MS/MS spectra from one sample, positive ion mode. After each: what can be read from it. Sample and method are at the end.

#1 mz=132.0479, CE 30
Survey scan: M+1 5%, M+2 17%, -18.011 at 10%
60.0560 : 85
61.0109 : 999 C2H5S+ loss of C3H5NO
70.0060 : 88
81.8775 : 84
86.0967 : 101
103.0174 : 95
Annotation: The ion is C5H10NOS+. It comes off at 10.7 min.
Candidates, with the chance of each: Methionine, CSCCC(N)C(=O)O as [M+H-H2O]+: 0.17; N-(2-sulfanylethyl)prop-2-enamide, C=CC(=O)NCCS as [M+H]+: 0.11; none of these: 0.72

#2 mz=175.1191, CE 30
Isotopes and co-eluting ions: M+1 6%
60.0559 : 546
70.0653 : 615 C4H8N+
72.0810 : 44 C4H10N+
112.0872 : 58 C5H10N3+ loss of CH5NO2
116.0708 : 539 C5H10NO2+ (piece *CCCC(N)C(=O)O)
130.0976 : 184 C5H12N3O+ loss of CH3NO
157.1087 : 34 C6H13N4O+ loss of H2O
158.0926 : 201 C6H12N3O2+ loss of NH3
175.1192 : 999 C6H15N4O2+ precursor
Annotation: Arginine, C6H14N4O2, [M+H]+, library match (level 2). SMILES NC(N)=NCCCC(N)C(=O)O. (Carboxylic acids and derivatives). It comes off at 10.7 min.

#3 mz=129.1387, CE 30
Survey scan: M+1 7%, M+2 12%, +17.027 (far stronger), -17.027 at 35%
58.0655 : 147 C3H8N+ loss of C4H9N
61.0109 : 72
72.0808 : 62 C4H10N+ loss of C3H7N
83.0605 : 80
84.0809 : 270 C5H10N+ loss of C2H7N
112.1121 : 999 C7H14N+ loss of NH3
129.1387 : 512 C7H17N2+ precursor
Annotation: The ion is C7H17N2+. Possibly formed in the source. It comes off at 10.7 min.

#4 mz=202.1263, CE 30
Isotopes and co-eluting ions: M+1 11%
58.0654 : 27
65.0058 : 94
67.0544 : 21
72.0809 : 25
79.0545 : 48 C6H7+
81.0700 : 43 C6H9+
82.0654 : 58 C5H8N+
84.0808 : 24
93.0700 : 170 C7H9+
95.0855 : 39 C7H11+
96.0809 : 71 C6H10N+
121.1014 : 79 C9H13+ loss of CH7NOS
138.1279 : 424 C9H16N+ loss of CH4OS
202.1262 : 999 C10H20NOS+ precursor
Annotation: Formula C10H19NOS, ion [M+H]+. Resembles 9-methanesulfinylnonanenitrile (CS(=O)CCCCCCCCC#N) but not peak for peak; possibly an isomer. (Organosulfur compounds > Sulfoxides). It comes off at 10.7 min.

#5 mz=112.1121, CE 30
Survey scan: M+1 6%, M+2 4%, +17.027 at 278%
70.0653 : 74 C4H8N+ loss of C3H6
84.0809 : 395 C5H10N+ loss of C2H4
95.0606 : 36
96.0441 : 23
107.0009 : 18
112.1121 : 999 C7H14N+ precursor
Annotation: The ion is C7H14N+. Possibly formed in the source. It comes off at 10.7 min.

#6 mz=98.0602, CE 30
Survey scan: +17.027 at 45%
53.0389 : 32 C4H5+ loss of CH3NO
55.0183 : 64 C3H3O+ loss of C2H5N
55.0546 : 177 C4H7+ loss of HNCO
56.0499 : 14 C3H6N+ loss of C2H2O
56.9426 : 61
56.9652 : 18
57.0121 : 15
70.0289 : 19 C3H4NO+ loss of C2H4
70.0653 : 275 C4H8N+ loss of CO
72.9373 : 33
80.0495 : 23 C5H6N+ loss of H2O
81.0336 : 70 C5H5O+ loss of NH3
90.9472 : 19
98.0602 : 999 C5H8NO+ precursor
Annotation: The ion is C5H8NO+. It comes off at 10.7 min.

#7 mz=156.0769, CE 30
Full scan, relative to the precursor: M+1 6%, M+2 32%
95.0604 : 58 C5H7N2+ loss of CH3NO2
110.0714 : 999 C5H8N3+ histidine immonium
111.0918 : 210
156.0770 : 297 C6H10N3O2+ precursor
Annotation: histidine, NC(Cc1c[nH]cn1)C(=O)O; C6H9N3O2, [M+H]+. No standard was run. Likely class: Carboxylic acids and derivatives. It comes off at 10.7 min.
Candidates for C6H9N3O2 [M+H]+, with the chance of each: histidine, NC(Cc1c[nH]cn1)C(=O)O: 0.91; none of these: 0.09

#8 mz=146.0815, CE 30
58.0656 : 88 C3H8N+ loss of C3H4O3
72.0809 : 999 C4H10N+ loss of C2H2O3
112.1121 : 254
129.1390 : 136
Annotation: Likely formula C6H11NO3 ([M+H]+, ion C6H12NO3+). Likely class: Carboxylic acids and derivatives. It comes off at 10.7 min.

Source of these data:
Source: Arabidopsis thaliana
MS platform: Thermo Q Exactive HF hybrid Orbitrap
Material: plant tissue
Method: HILIC amide, positive mode
Title: Arabidopsis Nit1 knockout metabolomics
Repository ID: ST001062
